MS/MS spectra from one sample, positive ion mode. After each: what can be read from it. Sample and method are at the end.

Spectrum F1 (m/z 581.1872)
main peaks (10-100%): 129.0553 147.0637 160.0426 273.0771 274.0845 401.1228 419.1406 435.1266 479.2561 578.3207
Composition C27H33O14+; not identified further. Retention time: 3.0 min.
Annotated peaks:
435.1266 C21H23O10+ loss of C6H10O4
401.1228 C21H21O8+ loss of C6H12O6
273.0771 C15H13O5+
147.0637 C6H11O4+
129.0553 C6H9O3+

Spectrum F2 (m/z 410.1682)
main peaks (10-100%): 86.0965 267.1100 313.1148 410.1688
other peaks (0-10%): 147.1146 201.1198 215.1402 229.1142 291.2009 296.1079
Ion C20H25N3NaO5+, likely [M+Na]+ of C20H25N3O5; structure open. Likely class: Carboxylic acids and derivatives. Another ion of the same compound would help confirm this. Retention time: 3.1 min.
Annotated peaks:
410.1688 C20H25N3NaO5+ (precursor)
229.1142 C8H18N2NaO4+ loss of C12H7NO
201.1198 C7H18N2NaO3+
86.0965 C5H12N+

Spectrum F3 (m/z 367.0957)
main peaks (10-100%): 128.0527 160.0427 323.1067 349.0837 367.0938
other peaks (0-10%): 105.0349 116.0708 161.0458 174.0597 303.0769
Ion C16H19N2O6S+, likely [M+H]+ of C16H18N2O6S; structure open. Retention time: 3.2 min.
Chance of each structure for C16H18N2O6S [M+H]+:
CC1(C)SC(C(NC(=O)C(=O)c2ccccc2)C(=O)O)NC1C(=O)O (in silico) 0.15
CC1(C)SC(C(=O)C(NC(=O)c2ccccc2)C(=O)O)NC1C(=O)O (in silico) 0.06
other 0.79
Annotated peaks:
367.0938 C16H19N2O6S+ (precursor)
349.0837 C16H17N2O5S+ loss of H2O
323.1067 C15H19N2O4S+ loss of CO2
174.0597 C7H12NO2S+ loss of C9H7NO4
160.0427 C6H10NO2S+
128.0527 C6H10NS+
116.0708 C5H10NO2+
105.0349 C7H5O+

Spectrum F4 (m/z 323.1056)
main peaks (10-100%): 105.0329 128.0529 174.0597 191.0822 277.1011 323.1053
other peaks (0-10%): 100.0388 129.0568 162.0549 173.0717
Ion C15H19N2O4S+, likely [M+H]+ of C15H18N2O4S; structure open. Retention time: 3.5 min.
Chance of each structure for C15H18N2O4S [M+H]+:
CC1(C)SC(CNC(=O)C(=O)c2ccccc2)NC1C(=O)O (in silico) 0.12
CC1(C)SC(C(C=O)NC(=O)c2ccccc2)NC1C(=O)O (in silico) 0.03
other 0.85
Annotated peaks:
323.1053 C15H19N2O4S+ (precursor)
277.1011 C14H17N2O2S+ loss of CH2O2
191.0822 C10H11N2O2+ loss of C5H8O2S
174.0597 C7H12NO2S+ loss of C8H7NO2
173.0717 C10H9N2O+ loss of C5H10O3S
162.0549 C9H8NO2+ loss of C6H11NO2S
128.0529 C6H10NS+ loss of C9H9NO4
105.0329 C7H5O+
100.0388 C4H6NO2+

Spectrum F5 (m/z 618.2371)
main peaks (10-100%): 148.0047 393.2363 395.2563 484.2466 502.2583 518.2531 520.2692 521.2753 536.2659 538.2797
Ion C26H45NNaO10S2+, likely [M+Na]+ of C26H45NO10S2; structure open. Likely class: Steroids and steroid derivatives. Retention time: 3.6 min.
Annotated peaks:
538.2797 C26H45NNaO7S+ loss of SO3
536.2659 C26H43NNaO7S+ loss of H2O3S
520.2692 C26H43NNaO6S+ loss of H2O4S

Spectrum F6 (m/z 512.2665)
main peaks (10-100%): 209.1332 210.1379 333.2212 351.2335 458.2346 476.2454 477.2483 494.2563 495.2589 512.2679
Composition C26H42NO7S+; not identified further. Retention time: 3.8 min.
Annotated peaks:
512.2679 C26H42NO7S+ (precursor)
494.2563 C26H40NO6S+ loss of H2O
476.2454 C26H38NO5S+ loss of 2 H2O
458.2346 C26H36NO4S+ loss of 3 H2O
209.1332 C16H17+

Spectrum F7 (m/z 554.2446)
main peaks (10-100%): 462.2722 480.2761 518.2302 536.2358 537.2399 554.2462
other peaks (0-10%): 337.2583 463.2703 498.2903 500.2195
Level 4: C27H33FN7O3P | [M+H]+. Retention time: 4.0 min.

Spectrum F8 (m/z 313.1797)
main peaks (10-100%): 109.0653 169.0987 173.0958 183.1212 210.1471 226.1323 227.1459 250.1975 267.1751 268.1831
Composition C20H25O3+; not identified further. Retention time: 4.0 min.
Annotated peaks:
267.1751 C19H23O+ loss of CH2O2
173.0958 C12H13O+ loss of C8H12O2
109.0653 C7H9O+

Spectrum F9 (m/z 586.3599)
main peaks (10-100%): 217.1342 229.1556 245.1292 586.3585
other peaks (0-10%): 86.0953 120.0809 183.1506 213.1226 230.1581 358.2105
Ion C31H48N5O6+, likely [M+H]+ of C31H47N5O6; structure open. Retention time: 4.0 min.
Annotated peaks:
586.3585 C31H48N5O6+ (precursor)
245.1292 C14H17N2O2+
229.1556 C11H21N2O3+
217.1342 C13H17N2O+
213.1226 C10H17N2O3+
183.1506 C10H19N2O+
120.0809 C8H10N+
86.0953 C5H12N+

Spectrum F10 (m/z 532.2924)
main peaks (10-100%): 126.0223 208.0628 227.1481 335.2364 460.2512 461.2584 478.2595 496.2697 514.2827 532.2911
Ion C26H46NO8S+, likely [M+H]+ of C26H45NO8S; structure open. Likely class: Steroids and steroid derivatives. Retention time: 4.0 min.
Annotated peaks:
532.2911 C26H46NO8S+ (precursor)
514.2827 C26H44NO7S+ loss of H2O
496.2697 C26H42NO6S+ loss of 2 H2O
478.2595 C26H40NO5S+ loss of 3 H2O
461.2584 C23H41O7S+ loss of C3H5NO
460.2512 C26H38NO4S+ loss of H8O4
227.1481 C13H23OS+
208.0628 C7H14NO4S+
126.0223 C2H8NO3S+

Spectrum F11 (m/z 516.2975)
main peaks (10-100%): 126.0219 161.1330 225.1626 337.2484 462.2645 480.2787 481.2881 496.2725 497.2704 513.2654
Ion C26H46NO7S+, likely [M+H]+ of C26H45NO7S; structure open. Retention time: 4.2 min.
Chance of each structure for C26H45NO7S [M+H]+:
taurohyocholic acid, CC(CCC(=O)NCCS(=O)(=O)O)C1CCC2C3C(O)C(O)C4CC(O)CCC4(C)C3CCC12C 0.07
CC(CCC(=O)NCCS(=O)(=O)O)C1CCC2C3(O)CCC4CC(O)CCC4(C)C3CC(O)C12C 0.05
CC(CCC(=O)O)C1CCC2C3C(O)CC4CC(NCCS(=O)(=O)O)CCC4(C)C3CC(O)C12C 0.04
Taurocholic acid, CC(CCC(=O)NCCS(=O)(=O)O)C1CCC2C3C(O)CC4CC(O)CCC4(C)C3CC(O)C12C 0.03
other 0.81
Annotated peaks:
480.2787 C26H42NO5S+ loss of 2 H2O
462.2645 C26H40NO4S+ loss of 3 H2O
225.1626 C17H21+
161.1330 C12H17+
126.0219 C2H8NO3S+

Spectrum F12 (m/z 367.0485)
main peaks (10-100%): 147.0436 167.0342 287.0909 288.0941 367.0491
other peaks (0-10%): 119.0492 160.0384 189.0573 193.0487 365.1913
Ion C16H15O8S+, likely [M+H]+ of C16H14O8S; structure open. Retention time: 4.4 min.
Annotated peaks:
367.0491 C16H15O8S+ (precursor)
287.0909 C16H15O5+ loss of SO3
167.0342 C8H7O4+
147.0436 C9H7O2+
119.0492 C8H7O+

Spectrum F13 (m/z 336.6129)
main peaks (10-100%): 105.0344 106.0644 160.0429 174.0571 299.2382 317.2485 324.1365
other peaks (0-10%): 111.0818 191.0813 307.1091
Unknown. Retention time: 4.7 min.

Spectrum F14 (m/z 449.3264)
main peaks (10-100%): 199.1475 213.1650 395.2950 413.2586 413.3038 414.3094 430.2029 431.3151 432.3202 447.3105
Best ion formula, uncertain: C27H45O5+. Retention time: 4.9 min.
Annotated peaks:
431.3151 C27H43O4+ loss of H2O
413.3038 C27H41O3+ loss of 2 H2O
395.2950 C27H39O2+ loss of 3 H2O
213.1650 C16H21+
199.1475 C15H19+

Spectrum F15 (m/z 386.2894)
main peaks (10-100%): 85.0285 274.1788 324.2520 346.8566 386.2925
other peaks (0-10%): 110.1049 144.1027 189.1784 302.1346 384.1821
Fragments are those of a acylcarnitine. Mass fits CAR 14:1;O, C21H39NO5, as [M+H]+. Retention time: 5.7 min.
Annotated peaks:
386.2925 C21H40NO5+ (precursor)
324.2520 C19H34NO3+ loss of C2H6O2
144.1027 C7H14NO2+
85.0285 C4H5O2+

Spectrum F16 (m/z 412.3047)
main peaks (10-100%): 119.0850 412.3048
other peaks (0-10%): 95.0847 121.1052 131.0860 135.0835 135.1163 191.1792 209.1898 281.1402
Composition C23H42NO5+; not identified further. Retention time: 6.4 min.
Annotated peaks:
412.3048 C23H42NO5+ (precursor)
209.1898 C14H25O+
191.1792 C14H23+
135.1163 C10H15+
131.0860 C10H11+
119.0850 C9H11+
95.0847 C7H11+

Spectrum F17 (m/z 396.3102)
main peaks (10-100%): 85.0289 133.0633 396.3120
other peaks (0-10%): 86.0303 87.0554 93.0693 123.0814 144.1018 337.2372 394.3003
[M+H]+ of CAR 16:2, C23H41NO4 (rule-based lipid annotation). Retention time: 6.8 min.
Annotated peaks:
396.3120 C23H42NO4+ (precursor)
337.2372 C20H33O4+ loss of C3H9N
144.1018 C7H14NO2+
133.0633 C9H9O+
123.0814 C8H11O+
93.0693 C7H9+
85.0289 C4H5O2+

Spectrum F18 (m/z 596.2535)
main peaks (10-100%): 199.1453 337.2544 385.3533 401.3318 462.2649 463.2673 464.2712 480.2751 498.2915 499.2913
Composition C26H46NO10S2+; not identified further. Retention time: 7.0 min.
Chance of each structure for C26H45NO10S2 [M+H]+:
3-Sulfocholyltaurine, CC(CCC(=O)NCCS(=O)(=O)O)C1CCC2C3C(O)CC4CC(OS(=O)(=O)O)CCC4(C)C3CC(O)C12C 0.20
CC(CCC(=O)NCCS(=O)(=O)O)C1CCC2C3C(OS(=O)(=O)O)CC4CC(O)CCC4(C)C3CC(O)C12C 0.03
CC(CCC(=O)NCCS(=O)(=O)O)C1CCC2C3C(OS(=O)(=O)O)C(O)C4CC(O)CCC4(C)C3CCC12C 0.03
other 0.74
Annotated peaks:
499.2913 C26H43O9+ loss of H3NOS2
498.2915 C26H44NO6S+ loss of H2O4S

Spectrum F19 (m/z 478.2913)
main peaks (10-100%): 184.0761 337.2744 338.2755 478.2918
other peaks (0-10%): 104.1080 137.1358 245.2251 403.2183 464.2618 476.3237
Composition C23H45NO7P+; not identified further. Likely class: Glycerophospholipids. Retention time: 7.0 min.
Annotated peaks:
478.2918 C23H45NO7P+ (precursor)
337.2744 C21H37O3+ loss of C2H8NO4P
245.2251 C18H29+
184.0761 C12H10NO+
104.1080 C5H14NO+

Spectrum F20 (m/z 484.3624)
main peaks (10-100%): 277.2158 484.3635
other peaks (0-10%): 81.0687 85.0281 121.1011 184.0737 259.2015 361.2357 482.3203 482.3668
Level 3: CAR 20:2;O2 | C27H49NO6 | [M+H]+. Retention time: 7.2 min.
Annotated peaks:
484.3635 C27H50NO6+ (precursor)
277.2158 C18H29O2+
184.0737 C12H10NO+
121.1011 C9H13+
85.0281 C4H5O2+
81.0687 C6H9+

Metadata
Sample origin: Mus musculus
Instrument: maXis
Preparation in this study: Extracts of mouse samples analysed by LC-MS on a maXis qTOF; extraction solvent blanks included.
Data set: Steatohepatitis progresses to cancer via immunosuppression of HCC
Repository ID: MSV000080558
